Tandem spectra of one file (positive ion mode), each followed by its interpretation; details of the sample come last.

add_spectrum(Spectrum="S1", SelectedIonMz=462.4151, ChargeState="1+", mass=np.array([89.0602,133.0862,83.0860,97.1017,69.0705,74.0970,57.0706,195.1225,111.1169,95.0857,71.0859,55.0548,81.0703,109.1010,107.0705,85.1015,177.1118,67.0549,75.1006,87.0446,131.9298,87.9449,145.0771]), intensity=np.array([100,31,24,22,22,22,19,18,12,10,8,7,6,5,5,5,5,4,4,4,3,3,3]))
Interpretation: Composition C26H56NO5+; not identified further. Confidence 0.95. Observed at 11.4 min.
Annotated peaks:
- 195.1225 C8H19O5+
- 111.1169 C8H15+
- 109.1010 C8H13+
- 107.0705 C4H11O3+
- 97.1017 C7H13+
- 95.0857 C7H11+
- 85.1015 C6H13+
- 83.0860 C6H11+
- 81.0703 C6H9+
- 71.0859 C5H11+
- 69.0705 C5H9+
- 67.0549 C5H7+
- 57.0706 C4H9+
- 55.0548 C4H7+

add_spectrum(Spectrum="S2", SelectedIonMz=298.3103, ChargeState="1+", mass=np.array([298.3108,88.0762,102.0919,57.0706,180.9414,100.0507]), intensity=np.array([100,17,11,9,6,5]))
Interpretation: Ion C19H40NO+, likely [M+H]+ of C19H39NO; structure open. Confidence 0.92. Observed at 11.5 min.
Annotated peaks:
- 298.3108 C19H40NO+ precursor
- 102.0919 C5H12NO+
- 88.0762 C4H10NO+
- 57.0706 C4H9+

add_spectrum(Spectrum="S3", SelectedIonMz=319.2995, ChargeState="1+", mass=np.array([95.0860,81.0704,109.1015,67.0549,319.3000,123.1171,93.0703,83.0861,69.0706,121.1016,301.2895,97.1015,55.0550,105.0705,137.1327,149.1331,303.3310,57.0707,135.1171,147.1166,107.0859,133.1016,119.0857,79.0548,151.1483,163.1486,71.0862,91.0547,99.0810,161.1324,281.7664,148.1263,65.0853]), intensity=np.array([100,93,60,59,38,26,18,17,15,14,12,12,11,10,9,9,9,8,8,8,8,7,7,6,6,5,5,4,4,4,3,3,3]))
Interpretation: Composition C22H39O+; not identified further. Likely class: Fatty Acyls. Confidence 1.00. Observed at 11.7 min.
Annotated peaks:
- 319.3000 C22H39O+ precursor
- 301.2895 C22H37+
- 163.1486 C12H19+
- 161.1324 C12H17+
- 151.1483 C11H19+
- 149.1331 C11H17+
- 147.1166 C11H15+
- 137.1327 C10H17+
- 135.1171 C10H15+
- 133.1016 C10H13+
- 123.1171 C9H15+
- 121.1016 C9H13+
- 119.0857 C9H11+
- 109.1015 C8H13+
- 107.0859 C8H11+
- 105.0705 C8H9+
- 99.0810 C6H11O+
- 97.1015 C7H13+
- 95.0860 C7H11+
- 93.0703 C7H9+
- 91.0547 C7H7+
- 83.0861 C6H11+
- 81.0704 C6H9+
- 79.0548 C6H7+
- 71.0862 C5H11+
- 69.0706 C5H9+
- 67.0549 C5H7+
- 57.0707 C4H9+
- 55.0550 C4H7+

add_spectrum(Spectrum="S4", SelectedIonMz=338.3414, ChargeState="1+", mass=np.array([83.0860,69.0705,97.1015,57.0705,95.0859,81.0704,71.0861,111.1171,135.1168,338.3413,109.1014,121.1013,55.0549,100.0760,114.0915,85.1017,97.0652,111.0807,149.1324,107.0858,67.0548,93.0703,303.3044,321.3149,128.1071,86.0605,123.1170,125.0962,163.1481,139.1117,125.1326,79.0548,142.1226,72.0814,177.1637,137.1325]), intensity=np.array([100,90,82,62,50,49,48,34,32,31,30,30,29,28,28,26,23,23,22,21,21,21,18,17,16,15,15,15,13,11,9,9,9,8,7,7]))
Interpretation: Composition C22H44NO+; not identified further. Likely class: Fatty Acyls. May be an in-source fragment. Confidence 1.00. Observed at 11.7 min.
Annotated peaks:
- 338.3413 C22H44NO+ precursor
- 303.3044 C22H39+
- 177.1637 C13H21+
- 163.1481 C12H19+
- 149.1324 C11H17+
- 142.1226 C8H16NO+
- 139.1117 C9H15O+
- 137.1325 C10H17+
- 135.1168 C10H15+
- 128.1071 C7H14NO+
- 125.1326 C9H17+
- 125.0962 C8H13O+
- 123.1170 C9H15+
- 121.1013 C9H13+
- 114.0915 C6H12NO+
- 111.1171 C8H15+
- 111.0807 C7H11O+
- 109.1014 C8H13+
- 107.0858 C8H11+
- 100.0760 C5H10NO+
- 97.1015 C7H13+
- 97.0652 C6H9O+
- 95.0859 C7H11+
- 93.0703 C7H9+
- 86.0605 C4H8NO+
- 85.1017 C6H13+
- 83.0860 C6H11+
- 81.0704 C6H9+
- 79.0548 C6H7+
- 72.0814 C4H10N+
- 71.0861 C5H11+
- 69.0705 C5H9+
- 67.0548 C5H7+
- 57.0705 C4H9+
- 55.0549 C4H7+

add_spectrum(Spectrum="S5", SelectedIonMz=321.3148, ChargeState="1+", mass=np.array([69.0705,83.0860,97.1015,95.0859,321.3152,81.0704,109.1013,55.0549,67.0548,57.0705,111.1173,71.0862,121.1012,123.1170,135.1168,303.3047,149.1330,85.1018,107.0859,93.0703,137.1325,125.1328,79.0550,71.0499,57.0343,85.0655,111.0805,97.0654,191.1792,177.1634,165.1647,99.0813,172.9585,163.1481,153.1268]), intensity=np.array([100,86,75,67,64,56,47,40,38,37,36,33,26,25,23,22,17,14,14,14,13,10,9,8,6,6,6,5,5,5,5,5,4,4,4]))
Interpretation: Composition C22H41O+; not identified further. Likely class: Fatty Acyls. Confidence 1.00. Observed at 11.8 min.
Annotated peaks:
- 321.3152 C22H41O+ precursor
- 303.3047 C22H39+
- 191.1792 C14H23+
- 177.1634 C13H21+
- 165.1647 C12H21+
- 163.1481 C12H19+
- 149.1330 C11H17+
- 137.1325 C10H17+
- 135.1168 C10H15+
- 125.1328 C9H17+
- 123.1170 C9H15+
- 121.1012 C9H13+
- 111.1173 C8H15+
- 111.0805 C7H11O+
- 109.1013 C8H13+
- 107.0859 C8H11+
- 99.0813 C6H11O+
- 97.1015 C7H13+
- 97.0654 C6H9O+
- 95.0859 C7H11+
- 93.0703 C7H9+
- 85.1018 C6H13+
- 85.0655 C5H9O+
- 83.0860 C6H11+
- 81.0704 C6H9+
- 79.0550 C6H7+
- 71.0862 C5H11+
- 71.0499 C4H7O+
- 69.0705 C5H9+
- 67.0548 C5H7+
- 57.0705 C4H9+
- 57.0343 C3H5O+
- 55.0549 C4H7+

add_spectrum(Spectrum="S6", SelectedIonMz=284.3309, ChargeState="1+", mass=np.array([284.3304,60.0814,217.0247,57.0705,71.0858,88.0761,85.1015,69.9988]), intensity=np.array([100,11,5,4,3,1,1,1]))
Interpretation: Ion C19H42N+, likely [M]+ of C19H42N; structure open. Likely class: Organonitrogen compounds. Confidence 0.97. Observed at 11.8 min.
Candidates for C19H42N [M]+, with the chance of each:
- cetrimonium, CCCCCCCCCCCCCCCC[N+](C)(C)C: 0.12
- something else: 0.88
Annotated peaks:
- 284.3304 C19H42N+ precursor
- 85.1015 C6H13+
- 71.0858 C5H11+
- 60.0814 C3H10N+
- 57.0705 C4H9+

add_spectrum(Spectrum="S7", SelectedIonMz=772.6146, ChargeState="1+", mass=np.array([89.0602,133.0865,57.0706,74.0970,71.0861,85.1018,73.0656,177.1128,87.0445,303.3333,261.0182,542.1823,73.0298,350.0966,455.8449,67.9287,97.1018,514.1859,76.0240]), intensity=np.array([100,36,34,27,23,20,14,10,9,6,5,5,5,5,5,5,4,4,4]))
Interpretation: Composition C40H86NO12+; not identified further. Confidence 0.95. Observed at 11.9 min.
Annotated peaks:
- 177.1128 C8H17O4+
- 133.0865 C6H13O3+
- 97.1018 C7H13+
- 89.0602 C4H9O2+
- 87.0445 C4H7O2+
- 85.1018 C6H13+
- 73.0656 C4H9O+
- 71.0861 C5H11+
- 57.0706 C4H9+

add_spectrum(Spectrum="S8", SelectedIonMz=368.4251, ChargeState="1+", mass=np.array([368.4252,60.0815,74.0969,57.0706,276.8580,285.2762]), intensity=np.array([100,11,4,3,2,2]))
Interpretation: Composition C25H54N+; not identified further. Likely class: Organonitrogen compounds. Confidence 0.96. Observed at 11.9 min.
Candidates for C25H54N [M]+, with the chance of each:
- docosyl(trimethyl)azanium, CCCCCCCCCCCCCCCCCCCCCC[N+](C)(C)C: 0.16
- something else: 0.84
Annotated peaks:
- 368.4252 C25H54N+ precursor
- 74.0969 C4H12N+
- 60.0815 C3H10N+
- 57.0706 C4H9+

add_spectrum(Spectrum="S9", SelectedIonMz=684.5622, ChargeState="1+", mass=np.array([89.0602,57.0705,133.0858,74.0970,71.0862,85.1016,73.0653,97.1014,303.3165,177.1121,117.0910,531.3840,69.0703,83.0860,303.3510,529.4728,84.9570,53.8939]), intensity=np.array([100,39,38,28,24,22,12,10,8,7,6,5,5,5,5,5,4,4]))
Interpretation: Composition C36H78NO10+; not identified further. Likely class: Organooxygen compounds. Confidence 0.99. Observed at 11.9 min.
Annotated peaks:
- 117.0910 C6H13O2+
- 97.1014 C7H13+
- 85.1016 C6H13+
- 83.0860 C6H11+
- 73.0653 C4H9O+
- 71.0862 C5H11+
- 69.0703 C5H9+
- 57.0705 C4H9+

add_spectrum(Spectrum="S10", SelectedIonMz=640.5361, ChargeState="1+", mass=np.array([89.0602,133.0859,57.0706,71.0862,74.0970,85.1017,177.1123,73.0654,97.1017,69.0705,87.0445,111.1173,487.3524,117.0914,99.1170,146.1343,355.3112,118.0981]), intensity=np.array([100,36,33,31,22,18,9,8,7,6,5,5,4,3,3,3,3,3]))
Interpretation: Composition C34H74NO9+; not identified further. Likely class: Organooxygen compounds. Confidence 0.98. Observed at 11.9 min.
Annotated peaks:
- 111.1173 C8H15+
- 97.1017 C7H13+
- 87.0445 C4H7O2+
- 85.1017 C6H13+
- 73.0654 C4H9O+
- 71.0862 C5H11+
- 69.0705 C5H9+
- 57.0706 C4H9+

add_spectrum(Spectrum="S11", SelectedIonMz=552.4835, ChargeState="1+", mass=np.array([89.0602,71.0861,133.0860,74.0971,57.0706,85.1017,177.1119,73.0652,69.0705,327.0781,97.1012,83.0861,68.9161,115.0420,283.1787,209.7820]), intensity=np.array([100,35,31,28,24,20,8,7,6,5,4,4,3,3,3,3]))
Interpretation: Composition C30H66NO7+; not identified further. Confidence 0.99. Observed at 11.9 min.
Annotated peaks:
- 97.1012 C7H13+
- 85.1017 C6H13+
- 83.0861 C6H11+
- 73.0652 C4H9O+
- 71.0861 C5H11+
- 69.0705 C5H9+
- 57.0706 C4H9+

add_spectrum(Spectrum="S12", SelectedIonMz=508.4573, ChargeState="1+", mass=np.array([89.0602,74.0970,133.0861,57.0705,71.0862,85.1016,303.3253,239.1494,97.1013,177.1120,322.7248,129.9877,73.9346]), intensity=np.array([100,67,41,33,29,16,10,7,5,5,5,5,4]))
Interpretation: Composition C28H62NO6+; not identified further. Likely class: Organooxygen compounds. Confidence 0.97. Observed at 11.9 min.
Annotated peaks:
- 239.1494 C10H23O6+
- 97.1013 C7H13+
- 85.1016 C6H13+
- 71.0862 C5H11+
- 57.0705 C4H9+

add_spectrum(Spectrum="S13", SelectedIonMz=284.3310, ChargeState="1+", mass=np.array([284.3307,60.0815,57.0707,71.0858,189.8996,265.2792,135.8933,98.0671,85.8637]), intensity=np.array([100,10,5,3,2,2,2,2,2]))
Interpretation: Ion C19H42N+, likely [M]+ of C19H42N; structure open. Likely class: Organonitrogen compounds. Confidence 0.94. Observed at 13.4 min.
Annotated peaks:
- 284.3307 C19H42N+ precursor
- 71.0858 C5H11+
- 60.0815 C3H10N+
- 57.0707 C4H9+

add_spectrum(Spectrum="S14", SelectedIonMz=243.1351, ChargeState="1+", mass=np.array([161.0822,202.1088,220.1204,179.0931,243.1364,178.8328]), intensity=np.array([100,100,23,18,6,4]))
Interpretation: Composition C12H15N6+; not identified further. Another ion of the same compound would help confirm this. Confidence 0.97. Observed at 14.7 min.
Annotated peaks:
- 243.1364 C12H15N6+ precursor
- 202.1088 C10H12N5+
- 161.0822 C8H9N4+

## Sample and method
Source given for the study: environmental samples
Instrument: Q Exactive HF
Preparation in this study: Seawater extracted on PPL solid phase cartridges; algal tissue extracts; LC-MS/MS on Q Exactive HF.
Sample: setting: kelp forest site 1; material: seawater dissolved organic matter; water position: Benthos; extract: PPL solid phase extraction
Study: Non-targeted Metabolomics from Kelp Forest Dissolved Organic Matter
